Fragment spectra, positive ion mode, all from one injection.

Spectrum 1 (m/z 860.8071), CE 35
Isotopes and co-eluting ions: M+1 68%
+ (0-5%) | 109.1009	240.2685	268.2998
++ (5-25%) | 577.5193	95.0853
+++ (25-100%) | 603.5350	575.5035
Ion C55H106NO5+, likely [M+NH4]+ of C55H102O5; structure open. Class: Glycerolipids. (p = 0.97). Retention 813 s.
Annotated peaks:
  603.5350 C39H71O4+
  577.5193 C37H69O4+
  575.5035 C37H67O4+
  268.2998 C18H38N+
  240.2685 C16H34N+
  109.1009 C8H13+
  95.0853 C7H11+

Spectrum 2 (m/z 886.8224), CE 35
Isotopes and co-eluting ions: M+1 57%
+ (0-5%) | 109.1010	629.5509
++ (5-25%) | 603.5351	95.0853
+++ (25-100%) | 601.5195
Ion C57H108NO5+, likely [M+NH4]+ of C57H104O5; structure open. Class: Glycerolipids. (p = 0.96). Retention 813 s.
Annotated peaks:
  629.5509 C41H73O4+
  603.5351 C39H71O4+
  601.5195 C39H69O4+
  109.1010 C8H13+
  95.0853 C7H11+

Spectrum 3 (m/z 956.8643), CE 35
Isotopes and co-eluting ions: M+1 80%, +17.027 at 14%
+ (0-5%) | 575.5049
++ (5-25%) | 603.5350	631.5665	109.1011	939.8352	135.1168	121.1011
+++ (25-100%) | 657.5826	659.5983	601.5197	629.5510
Level 3: TG 58:4 | C61H110O6 | [M+NH4]+. Retention 802 s.
Annotated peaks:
  939.8352 C61H111O6+
  659.5983 C43H79O4+
  657.5826 C43H77O4+
  631.5665 C41H75O4+
  629.5510 C41H73O4+
  603.5350 C39H71O4+
  601.5197 C39H69O4+
  575.5049 C37H67O4+
  135.1168 C10H15+
  121.1011 C9H13+
  109.1011 C8H13+

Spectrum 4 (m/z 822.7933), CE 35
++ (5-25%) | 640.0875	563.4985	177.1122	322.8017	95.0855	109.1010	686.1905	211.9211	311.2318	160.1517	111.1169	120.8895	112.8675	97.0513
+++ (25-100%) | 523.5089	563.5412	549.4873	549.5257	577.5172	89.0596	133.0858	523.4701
Tentative composition C52H104NO5+. Retention 805 s.
Annotated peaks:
  563.5412 C37H71O3+
  549.5257 C36H69O3+
  523.5089 C34H67O3+
  523.4701 C33H63O4+
  111.1169 C8H15+
  109.1010 C8H13+
  95.0855 C7H11+

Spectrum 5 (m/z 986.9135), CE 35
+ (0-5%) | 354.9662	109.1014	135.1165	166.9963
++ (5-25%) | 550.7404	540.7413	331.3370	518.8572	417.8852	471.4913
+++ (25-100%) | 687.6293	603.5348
[M+NH4]+ of TG 60:3, C63H116O6 (rule-based lipid annotation). Only the total of carbons and double bonds is known. Retention 852 s.
Annotated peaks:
  687.6293 C45H83O4+
  603.5348 C39H71O4+
  471.4913 C34H63+
  331.3370 C24H43+
  135.1165 C10H15+
  109.1014 C8H13+

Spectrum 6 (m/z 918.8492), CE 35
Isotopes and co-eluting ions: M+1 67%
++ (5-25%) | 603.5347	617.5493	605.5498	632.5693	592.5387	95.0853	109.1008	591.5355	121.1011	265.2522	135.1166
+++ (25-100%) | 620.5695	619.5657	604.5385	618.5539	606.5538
[M+NH4]+ of TG 55:2, C58H108O6 (rule-based lipid annotation). Only the total of carbons and double bonds is known. Retention 815 s.
Annotated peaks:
  619.5657 C40H75O4+
  617.5493 C40H73O4+
  605.5498 C39H73O4+
  603.5347 C39H71O4+
  591.5355 C38H71O4+
  265.2522 C18H33O+
  135.1166 C10H15+
  121.1011 C9H13+
  109.1008 C8H13+
  95.0853 C7H11+

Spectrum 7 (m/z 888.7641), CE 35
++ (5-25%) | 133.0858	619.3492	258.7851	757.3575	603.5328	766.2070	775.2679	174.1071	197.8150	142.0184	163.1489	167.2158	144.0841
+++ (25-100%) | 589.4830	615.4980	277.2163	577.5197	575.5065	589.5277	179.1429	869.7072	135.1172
Composition C55H102NO7+; not identified further. Class: Glycerolipids. (p = 0.95). Retention 858 s.
Annotated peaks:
  615.4980 C39H67O5+
  603.5328 C39H71O4+
  589.4830 C37H65O5+
  577.5197 C37H69O4+
  277.2163 C18H29O2+
  179.1429 C12H19O+
  163.1489 C12H19+
  135.1172 C10H15+

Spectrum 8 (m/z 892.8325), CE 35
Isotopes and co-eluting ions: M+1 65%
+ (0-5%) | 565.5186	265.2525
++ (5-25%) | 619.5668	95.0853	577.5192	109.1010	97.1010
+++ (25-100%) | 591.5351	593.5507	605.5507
Lipid: TG 53:1 (C56H106O6, [M+NH4]+). Retention 811 s.
Annotated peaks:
  619.5668 C40H75O4+
  605.5507 C39H73O4+
  593.5507 C38H73O4+
  591.5351 C38H71O4+
  577.5192 C37H69O4+
  565.5186 C36H69O4+
  265.2525 C18H33O+
  109.1010 C8H13+
  97.1010 C7H13+
  95.0853 C7H11+

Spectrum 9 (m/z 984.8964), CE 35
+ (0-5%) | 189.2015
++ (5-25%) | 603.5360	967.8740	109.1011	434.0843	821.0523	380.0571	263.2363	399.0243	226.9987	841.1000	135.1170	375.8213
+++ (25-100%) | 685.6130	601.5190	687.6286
Level 3: TG 60:4 | C63H114O6 | [M+NH4]+. Only the total of carbons and double bonds is known. Retention 827 s.
Annotated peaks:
  687.6286 C45H83O4+
  685.6130 C45H81O4+
  603.5360 C39H71O4+
  601.5190 C39H69O4+
  263.2363 C18H31O+
  135.1170 C10H15+
  109.1011 C8H13+

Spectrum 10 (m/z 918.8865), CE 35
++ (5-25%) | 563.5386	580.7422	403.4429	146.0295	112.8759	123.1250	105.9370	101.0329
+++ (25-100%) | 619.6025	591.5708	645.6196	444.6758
Tentative composition C59H116NO5+. Retention 871 s.
Annotated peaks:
  645.6196 C43H81O3+
  619.6025 C41H79O3+
  591.5708 C39H75O3+
  563.5386 C37H71O3+

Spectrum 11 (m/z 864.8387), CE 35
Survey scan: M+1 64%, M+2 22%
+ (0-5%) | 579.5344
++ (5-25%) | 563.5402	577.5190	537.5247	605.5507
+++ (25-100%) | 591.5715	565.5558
Tentative composition C55H110NO5+. Retention 847 s.
Annotated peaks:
  591.5715 C39H75O3+
  579.5344 C37H71O4+
  565.5558 C37H73O3+
  563.5402 C37H71O3+
  537.5247 C35H69O3+

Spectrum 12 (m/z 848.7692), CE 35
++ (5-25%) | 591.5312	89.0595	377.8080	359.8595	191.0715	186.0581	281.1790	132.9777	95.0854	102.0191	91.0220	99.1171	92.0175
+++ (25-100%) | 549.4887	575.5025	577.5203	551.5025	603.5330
Tentative composition C53H102NO6+. Retention 818 s.
Annotated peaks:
  603.5330 C39H71O4+
  577.5203 C37H69O4+
  575.5025 C37H67O4+
  551.5025 C35H67O4+
  549.4887 C35H65O4+
  132.9777 C3HO6+
  99.1171 C7H15+
  95.0854 C7H11+

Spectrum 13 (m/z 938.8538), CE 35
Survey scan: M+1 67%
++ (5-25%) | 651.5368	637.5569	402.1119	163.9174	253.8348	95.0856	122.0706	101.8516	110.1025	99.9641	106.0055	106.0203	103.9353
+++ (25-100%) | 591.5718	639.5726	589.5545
Tentative composition C61H112NO5+. Retention 806 s.
Annotated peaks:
  639.5726 C43H75O3+
  637.5569 C43H73O3+
  591.5718 C39H75O3+
  589.5545 C39H73O3+
  95.0856 C7H11+

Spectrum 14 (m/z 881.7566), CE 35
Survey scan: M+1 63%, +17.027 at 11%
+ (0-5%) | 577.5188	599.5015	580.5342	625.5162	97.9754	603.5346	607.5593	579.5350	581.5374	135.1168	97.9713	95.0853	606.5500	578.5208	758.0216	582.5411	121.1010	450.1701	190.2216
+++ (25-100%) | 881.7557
Ion C55H102NaO6+, likely [M+Na]+ of C55H102O6; structure open. Class: Glycerolipids. (p = 0.92). Retention 845 s.
Annotated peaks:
  881.7557 C55H102NaO6+ (precursor)
  625.5162 C39H70NaO4+
  603.5346 C39H71O4+
  579.5350 C37H71O4+
  577.5188 C37H69O4+
  135.1168 C10H15+
  121.1010 C9H13+
  95.0853 C7H11+

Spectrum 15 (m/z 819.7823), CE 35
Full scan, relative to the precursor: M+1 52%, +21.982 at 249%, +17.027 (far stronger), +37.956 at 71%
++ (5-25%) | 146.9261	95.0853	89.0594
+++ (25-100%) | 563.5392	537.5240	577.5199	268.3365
Ion C53H103O5+, likely [M+H]+ of C53H102O5; structure open. Class: Glycerolipids. (p = 0.94). Retention 820 s.
Annotated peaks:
  577.5199 C37H69O4+
  563.5392 C37H71O3+
  537.5240 C35H69O3+
  95.0853 C7H11+

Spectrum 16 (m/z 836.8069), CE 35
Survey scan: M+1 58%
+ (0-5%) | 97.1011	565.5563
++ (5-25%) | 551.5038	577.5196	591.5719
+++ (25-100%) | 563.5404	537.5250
Tentative composition C53H106NO5+. Retention 817 s.
Annotated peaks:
  591.5719 C39H75O3+
  565.5563 C37H73O3+
  563.5404 C37H71O3+
  551.5038 C35H67O4+
  537.5250 C35H69O3+
  97.1011 C7H13+

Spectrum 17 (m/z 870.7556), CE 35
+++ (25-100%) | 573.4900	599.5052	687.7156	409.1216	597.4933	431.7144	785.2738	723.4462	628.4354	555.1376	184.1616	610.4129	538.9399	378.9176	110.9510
Lipid: TG 52:5 (C55H96O6, [M+NH4]+). Retention 843 s.
Annotated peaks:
  599.5052 C39H67O4+

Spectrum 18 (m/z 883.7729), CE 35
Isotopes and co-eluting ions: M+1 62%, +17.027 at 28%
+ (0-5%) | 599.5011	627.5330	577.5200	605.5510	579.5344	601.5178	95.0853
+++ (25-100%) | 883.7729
Ion C55H104NaO6+, likely [M+Na]+ of C55H104O6; structure open. Class: Glycerolipids. (p = 0.98). Retention 804 s.
Annotated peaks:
  883.7729 C55H104NaO6+ (precursor)
  627.5330 C39H72NaO4+
  605.5510 C39H73O4+
  599.5011 C37H68NaO4+
  579.5344 C37H71O4+
  577.5200 C37H69O4+
  95.0853 C7H11+

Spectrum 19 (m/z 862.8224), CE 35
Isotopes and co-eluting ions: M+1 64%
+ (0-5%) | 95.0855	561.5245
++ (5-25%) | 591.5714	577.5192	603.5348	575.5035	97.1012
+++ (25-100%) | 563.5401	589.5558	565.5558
Tentative composition C55H108NO5+. Retention 821 s.
Annotated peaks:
  591.5714 C39H75O3+
  589.5558 C39H73O3+
  577.5192 C37H69O4+
  565.5558 C37H73O3+
  563.5401 C37H71O3+
  561.5245 C37H69O3+
  97.1012 C7H13+
  95.0855 C7H11+

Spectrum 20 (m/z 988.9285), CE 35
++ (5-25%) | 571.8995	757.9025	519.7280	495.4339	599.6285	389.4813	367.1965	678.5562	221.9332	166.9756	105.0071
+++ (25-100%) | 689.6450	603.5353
Lipid: TG 60:2 (C63H118O6, [M+NH4]+). Retention 885 s.
Annotated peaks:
  689.6450 C45H85O4+
  603.5353 C39H71O4+

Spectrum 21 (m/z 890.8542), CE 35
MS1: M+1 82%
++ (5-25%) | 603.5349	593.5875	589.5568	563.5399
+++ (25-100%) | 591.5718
Ion C57H112NO5+, likely [M+NH4]+ of C57H108O5; structure open. Class: Glycerolipids. (p = 0.98). Retention 849 s.
Annotated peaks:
  593.5875 C39H77O3+
  591.5718 C39H75O3+
  589.5568 C39H73O3+
  563.5399 C37H71O3+

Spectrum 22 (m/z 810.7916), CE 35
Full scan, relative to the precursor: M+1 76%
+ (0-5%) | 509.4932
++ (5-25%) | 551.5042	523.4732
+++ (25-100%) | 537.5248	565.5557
Tentative composition C51H104NO5+. Retention 821 s.
Annotated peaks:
  565.5557 C37H73O3+
  537.5248 C35H69O3+
  509.4932 C33H65O3+

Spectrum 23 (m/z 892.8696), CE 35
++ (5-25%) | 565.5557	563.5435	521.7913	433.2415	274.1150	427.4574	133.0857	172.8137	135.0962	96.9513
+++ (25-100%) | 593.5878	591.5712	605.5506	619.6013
Tentative composition C57H114NO5+. Retention 875 s.
Annotated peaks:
  619.6013 C41H79O3+
  593.5878 C39H77O3+
  591.5712 C39H75O3+
  565.5557 C37H73O3+

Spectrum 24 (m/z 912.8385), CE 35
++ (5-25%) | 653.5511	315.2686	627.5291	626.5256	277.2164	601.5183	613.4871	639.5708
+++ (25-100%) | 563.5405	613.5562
Ion C59H110NO5+, likely [M+NH4]+ of C59H106O5; structure open. Class: Glycerolipids. (p = 0.96). Retention 802 s.
Annotated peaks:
  639.5708 C43H75O3+
  613.5562 C41H73O3+
  601.5183 C39H69O4+
  563.5405 C37H71O3+
  315.2686 C22H35O+
  277.2164 C18H29O2+

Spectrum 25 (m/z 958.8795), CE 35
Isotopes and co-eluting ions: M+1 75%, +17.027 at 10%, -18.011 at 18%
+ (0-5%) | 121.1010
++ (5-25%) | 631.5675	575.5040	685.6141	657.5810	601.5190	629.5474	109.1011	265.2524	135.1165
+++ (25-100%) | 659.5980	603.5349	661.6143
Lipid: TG 58:3 (C61H112O6, [M+NH4]+). Only the total of carbons and double bonds is known. Retention 830 s.
Annotated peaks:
  685.6141 C45H81O4+
  661.6143 C43H81O4+
  659.5980 C43H79O4+
  657.5810 C43H77O4+
  631.5675 C41H75O4+
  629.5474 C41H73O4+
  603.5349 C39H71O4+
  601.5190 C39H69O4+
  575.5040 C37H67O4+
  265.2524 C18H33O+
  135.1165 C10H15+
  121.1010 C9H13+
  109.1011 C8H13+

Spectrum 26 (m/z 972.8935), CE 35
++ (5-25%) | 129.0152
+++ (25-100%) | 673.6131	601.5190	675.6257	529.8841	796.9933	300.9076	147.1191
Lipid: TG 59:3 (C62H114O6, [M+NH4]+). Retention 847 s.
Annotated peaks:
  675.6257 C44H83O4+
  673.6131 C44H81O4+
  601.5190 C39H69O4+

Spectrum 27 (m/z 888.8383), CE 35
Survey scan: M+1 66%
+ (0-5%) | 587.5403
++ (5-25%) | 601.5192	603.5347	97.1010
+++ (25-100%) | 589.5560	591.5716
Tentative composition C57H110NO5+. Retention 820 s.
Annotated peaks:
  603.5347 C39H71O4+
  591.5716 C39H75O3+
  589.5560 C39H73O3+
  587.5403 C39H71O3+
  97.1010 C7H13+

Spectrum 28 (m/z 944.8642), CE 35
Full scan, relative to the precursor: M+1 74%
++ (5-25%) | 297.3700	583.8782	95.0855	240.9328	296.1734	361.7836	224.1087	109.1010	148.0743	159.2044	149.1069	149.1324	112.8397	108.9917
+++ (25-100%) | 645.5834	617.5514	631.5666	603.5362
triacylglycerol; TG 57:3; C60H110O6; [M+NH4]+. Only the total of carbons and double bonds is known. Retention 814 s.
Annotated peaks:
  645.5834 C42H77O4+
  631.5666 C41H75O4+
  617.5514 C40H73O4+
  603.5362 C39H71O4+
  149.1324 C11H17+
  109.1010 C8H13+
  95.0855 C7H11+

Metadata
Species: Homo sapiens
MS platform: Obitrap ID-X Tribrid
Study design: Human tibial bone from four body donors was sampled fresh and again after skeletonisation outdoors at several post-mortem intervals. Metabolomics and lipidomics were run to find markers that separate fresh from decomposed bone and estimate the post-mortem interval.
Run details: time: 2-10 days (fresh, pre-placement); method: reversed-phase C18, positive ESI, lipidomics; decomposition stage: Fresh; material: tibial bone; clinical group: deceased body donor
Study: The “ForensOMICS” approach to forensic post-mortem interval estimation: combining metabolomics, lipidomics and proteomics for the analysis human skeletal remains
